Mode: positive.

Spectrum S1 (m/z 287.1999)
> 20 %: 93.0699 [C7H9+] / 95.0855 [C7H11+] / 105.0699 [C8H9+] / 119.0854 [C9H11+] / 121.1012 [C9H13+] / 133.0647 [C9H9O+] / 133.1011 [C10H13+] / 147.0803 [C10H11O+] / 149.0961 [C10H13O+] / 157.1011 [C12H13+] / 161.0963 [C11H13O+] / 171.1169 [C13H15+] / 175.1117 [C12H15O+] / 197.1323 [C15H17+] / 213.1637 [C16H21+] / 268.2992 / 287.2000 [C19H27O2+ precursor]
5–20 %: 69.0702 [C5H9+] / 107.0854 [C8H11+] / 109.0648 [C7H9O+] / 123.0803 [C8H11O+] / 131.0854 [C10H11+] / 143.0856 [C11H11+] / 169.1010 [C13H13+] / 181.1224 [C11H17O2+] / 199.1114 [C14H15O+] / 255.1745 [C18H23O+] / 269.3031
Result: The ion is C19H27O2+. Confidence 1.00. tR 4.5 min.

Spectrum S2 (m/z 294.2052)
> 20 %: 57.0703 [C4H9+] / 161.0961 [C11H13O+] / 203.1065 / 221.1174 [C13H17O3+]
5–20 %: 81.0700 [C6H9+] / 93.0700 [C7H9+] / 107.0856 [C8H11+] / 133.1014 [C10H13+] / 165.0548 [C9H9O3+] / 175.1114 [C12H15O+] / 179.1068 [C11H15O2+] / 207.1744 [C14H23O+] / 222.1206
≤ 5 %: 73.0287 [C3H5O2+] / 80.9481 / 95.0855 [C7H11+] / 121.1012 [C9H13+] / 145.1006 / 204.1104 / 277.2155
Result: Likely formula C17H24O3 ([M+NH4]+, ion C17H28NO3+). Confidence 0.96. tR 4.5 min.

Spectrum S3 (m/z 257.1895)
> 20 %: 89.0598 / 121.1011 [C9H13+] / 135.0805 [C9H11O+] / 157.1012 [C12H13+] / 159.1166 [C12H15+] / 173.1325 [C13H17+] / 199.1483 [C15H19+] / 239.1791 [C18H23+] / 257.1898 [C18H25O+ precursor]
5–20 %: 93.0700 [C7H9+] / 95.0854 [C7H11+] / 105.0700 [C8H9+] / 107.0855 [C8H11+] / 109.1011 [C8H13+] / 119.0859 [C9H11+] / 131.0853 [C10H11+] / 133.0860 / 133.1007 [C10H13+] / 143.0847 [C11H11+] / 145.1014 [C11H13+] / 169.1012 [C13H13+] / 171.1162 [C13H15+] / 183.1168 [C14H15+] / 187.1115 [C13H15O+] / 197.1326 [C15H17+] / 213.1637 [C16H21+] / 215.1797 [C16H23+] / 239.1485
Result: The ion is C18H25O+. Class: Prenol lipids. Confidence 1.00. tR 4.5 min.

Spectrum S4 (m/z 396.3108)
> 20 %: 69.0701 [C5H9+] / 133.1011 [C10H13+] / 145.1013 [C11H13+] / 163.1119 [C11H15O+] / 315.2314 [C21H31O2+] / 333.2423 [C21H33O3+]
5–20 %: 67.0546 [C5H7+] / 71.0858 [C5H11+] / 81.0699 [C6H9+] / 83.0856 [C6H11+] / 93.0698 [C7H9+] / 95.0855 [C7H11+] / 99.0805 [C6H11O+] / 105.0698 [C8H9+] / 107.0856 [C8H11+] / 112.9998 / 119.0853 [C9H11+] / 121.1012 [C9H13+] / 131.0856 [C10H11+] / 135.1166 [C10H15+] / 149.0963 [C10H13O+] / 157.1009 [C12H13+] / 159.1166 [C12H15+] / 165.1275 [C11H17O+] / 297.2210 [C21H29O+] / 305.2473 [C20H33O2+] / 316.2340 / 334.2458
Result: Likely formula C23H38O4 ([M+NH4]+, ion C23H42NO4+). Confidence 0.93. tR 4.5 min.

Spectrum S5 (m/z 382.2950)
> 20 %: 55.0547 [C4H7+] / 67.0546 [C5H7+] / 69.0702 [C5H9+] / 79.0544 [C6H7+] / 81.0700 [C6H9+] / 83.0857 [C6H11+] / 91.0542 [C7H7+] / 93.0699 [C7H9+] / 95.0855 [C7H11+] / 105.0699 [C8H9+] / 107.0854 [C8H11+] / 109.1013 [C8H13+] / 117.0698 [C9H9+] / 119.0855 [C9H11+] / 121.1011 [C9H13+] / 129.0700 [C10H9+] / 131.0856 [C10H11+] / 133.1013 [C10H13+] / 135.1166 [C10H15+] / 137.0962 [C9H13O+] / 143.0858 [C11H11+] / 145.1013 [C11H13+] / 147.1167 [C11H15+] / 157.1014 [C12H13+] / 171.1170 [C13H15+] / 173.1326 [C13H17+] / 329.2468 [C22H33O2+] / 365.1749
Result: The ion is C22H40NO4+. Confidence 1.00. tR 4.5 min.

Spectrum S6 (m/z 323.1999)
> 20 %: 91.0541 [C7H7+] / 93.0698 [C7H9+] / 95.0491 [C6H7O+] / 105.0698 [C8H9+] / 107.0855 [C8H11+] / 117.0697 [C9H9+] / 119.0855 [C9H11+] / 121.1011 [C9H13+] / 129.0699 [C10H9+] / 131.0854 [C10H11+] / 133.1011 [C10H13+] / 142.0775 [C11H10+•] / 143.0855 [C11H11+] / 145.1011 [C11H13+] / 149.0960 [C10H13O+] / 155.0855 [C12H11+] / 157.1011 [C12H13+] / 169.1010 [C13H13+] / 171.1169 [C13H15+] / 183.1167 [C14H15+] / 193.1011 [C15H13+] / 206.1085 [C16H14+•] / 207.1168 [C16H15+] / 219.1165 [C17H15+] / 221.1325 [C17H17+] / 231.1168 / 249.1269 [C18H17O+] / 305.1882
Result: The ion is C22H27O2+. Confidence 0.99. tR 4.6 min.

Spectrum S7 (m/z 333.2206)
> 20 %: 81.0698 [C6H9+] / 91.0542 [C7H7+] / 93.0700 [C7H9+] / 105.0698 [C8H9+] / 119.0854 [C9H11+] / 131.0856 [C10H11+] / 133.1011 [C10H13+] / 135.0804 [C9H11O+] / 143.0855 [C11H11+] / 145.1010 [C11H13+] / 157.1010 [C12H13+] / 169.1014 [C13H13+] / 171.1169 [C13H15+] / 173.1325 [C13H17+] / 275.1781 [C21H23+]
5–20 %: 71.0494 [C4H7O+] / 71.0858 [C5H11+] / 95.0490 [C6H7O+] / 95.0855 [C7H11+] / 107.0854 [C8H11+] / 117.0698 [C9H9+] / 158.1094 [C12H14+•] / 185.1322 [C14H17+] / 195.1170 [C15H15+] / 197.1324 [C15H17+] / 211.1481 [C16H19+] / 260.1551 [C20H20+•] / 301.2159
Result: The ion is best explained as C24H29O+. tR 4.6 min.

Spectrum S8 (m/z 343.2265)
> 20 %: 57.0339 [C3H5O+] / 67.0545 [C5H7+] / 79.0544 [C6H7+] / 81.0700 [C6H9+] / 85.0648 [C5H9O+] / 91.0542 [C7H7+] / 93.0699 [C7H9+] / 95.0855 [C7H11+] / 105.0335 [C7H5O+] / 105.0699 [C8H9+] / 107.0855 [C8H11+] / 109.0648 [C7H9O+] / 117.0698 [C9H9+] / 119.0855 [C9H11+] / 129.0698 [C10H9+] / 131.0855 [C10H11+] / 133.1011 [C10H13+] / 141.0698 [C11H9+] / 143.0855 [C11H11+] / 145.1012 [C11H13+] / 155.0856 [C12H11+] / 157.1013 [C12H13+] / 159.1169 [C12H15+] / 163.0755 [C10H11O2+] / 169.1012 [C13H13+] / 171.1168 [C13H15+] / 181.1011 [C14H13+] / 183.1168 [C14H15+]
Result: The ion is C22H31O3+. Confidence 1.00. tR 4.5 min.

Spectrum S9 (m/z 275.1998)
> 20 %: 111.0804 [C7H11O+] / 135.0803 [C9H11O+] / 171.1168 [C13H15+] / 191.1430 [C13H19O+] / 275.2001 [C18H27O2+ precursor]
5–20 %: 69.0701 [C5H9+] / 95.0855 [C7H11+] / 107.0855 [C8H11+] / 109.1012 [C8H13+] / 113.0960 [C7H13O+] / 121.1011 [C9H13+] / 123.0803 [C8H11O+] / 131.0855 [C10H11+] / 147.1168 [C11H15+] / 159.1168 [C12H15+] / 173.1324 [C13H17+] / 181.1222 [C11H17O2+] / 192.1463 / 199.1479 [C15H19+] / 217.1587 [C15H21O+] / 257.1897 [C18H25O+]
≤ 5 %: 93.0699 [C7H9+] / 119.0855 [C9H11+] / 139.1116 [C9H15O+] / 145.1011 [C11H13+] / 157.1012 [C12H13+] / 189.1272 [C13H17O+] / 215.1793 [C16H23+]
Result: The ion is C18H27O2+. Confidence 1.00. tR 4.5 min.

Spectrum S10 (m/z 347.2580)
> 20 %: 67.0545 [C5H7+] / 69.0701 [C5H9+] / 71.0858 [C5H11+] / 79.0544 [C6H7+] / 81.0700 [C6H9+] / 91.0543 [C7H7+] / 93.0698 [C7H9+] / 95.0856 [C7H11+] / 105.0698 [C8H9+] / 107.0854 [C8H11+] / 109.1011 [C8H13+] / 117.0699 [C9H9+] / 119.0856 [C9H11+] / 121.1010 [C9H13+] / 129.0696 [C10H9+] / 131.0856 [C10H11+] / 133.0646 [C9H9O+] / 133.1010 [C10H13+] / 135.1168 [C10H15+] / 145.1012 [C11H13+] / 151.1118 [C10H15O+] / 159.1169 [C12H15+] / 171.1169 [C13H15+] / 173.1326 [C13H17+] / 206.1541 / 217.1587 [C15H21O+] / 329.2469 [C22H33O2+] / 347.2529
Result: The ion is C22H35O3+. Confidence 1.00. tR 4.5 min.

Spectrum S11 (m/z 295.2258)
> 20 %: 71.0858 [C5H11+] / 79.0544 [C6H7+] / 81.0700 [C6H9+] / 93.0699 [C7H9+] / 95.0855 [C7H11+] / 99.0804 [C6H11O+] / 107.0855 [C8H11+] / 121.1012 [C9H13+] / 135.1168 [C10H15+] / 179.1431 [C12H19O+] / 277.2159 [C18H29O2+]
5–20 %: 55.0547 [C4H7+] / 67.0545 [C5H7+] / 69.0702 [C5H9+] / 83.0856 [C6H11+] / 91.0542 [C7H7+] / 97.0647 [C6H9O+] / 105.0699 [C8H9+] / 109.1012 [C8H13+] / 119.0856 [C9H11+] / 133.1012 [C10H13+] / 137.0961 [C9H13O+] / 149.1326 [C11H17+] / 151.1118 [C10H15O+] / 161.1324 [C12H17+] / 180.1465 / 207.1746 / 235.1690 [C15H23O2+]
Result: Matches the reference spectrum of FA 18:3;O: C18H30O3, ion [M+H]+. tR 4.5 min.

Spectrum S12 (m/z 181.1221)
> 20 %: 93.0698 [C7H9+] / 95.0855 [C7H11+] / 111.9682 / 116.9718 / 121.1011 [C9H13+] / 123.0803 [C8H11O+] / 149.0961 [C10H13O+] / 181.1221 [C11H17O2+ precursor]
5–20 %: 79.0544 [C6H7+] / 105.0699 [C8H9+] / 107.0855 [C8H11+] / 112.9666 / 129.9789 / 130.9771 / 135.1167 [C10H15+] / 139.9877 / 140.0684 / 158.9726 / 163.1116 [C11H15O+]
≤ 5 %: 67.0545 [C5H7+] / 81.0699 [C6H9+] / 96.9717 / 119.0854 [C9H11+] / 122.1046 / 125.0598 [C7H9O2+] / 139.9630 / 140.9616 / 145.1007 [C11H13+]
Result: The ion is C11H17O2+. Confidence 1.00. tR 4.5 min.
Possible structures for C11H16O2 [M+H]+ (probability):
0.26 Dihydroactinidiolide, CC1(C)CCCC2(C)OC(=O)C=C12
0.14 methyl 2-cyclohept-2-en-1-ylprop-2-enoate, C=C(C(=O)OC)C1C=CCCCC1
0.09 C=C1C=CC(C)(C)C(C(=O)OC)C1
0.51 something else

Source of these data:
Source given for the study: environmental samples
Instrument: Q Exactive
Preparation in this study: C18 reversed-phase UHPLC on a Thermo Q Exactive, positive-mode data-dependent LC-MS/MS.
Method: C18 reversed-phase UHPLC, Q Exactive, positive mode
Study: EMP 500 Metabolomics
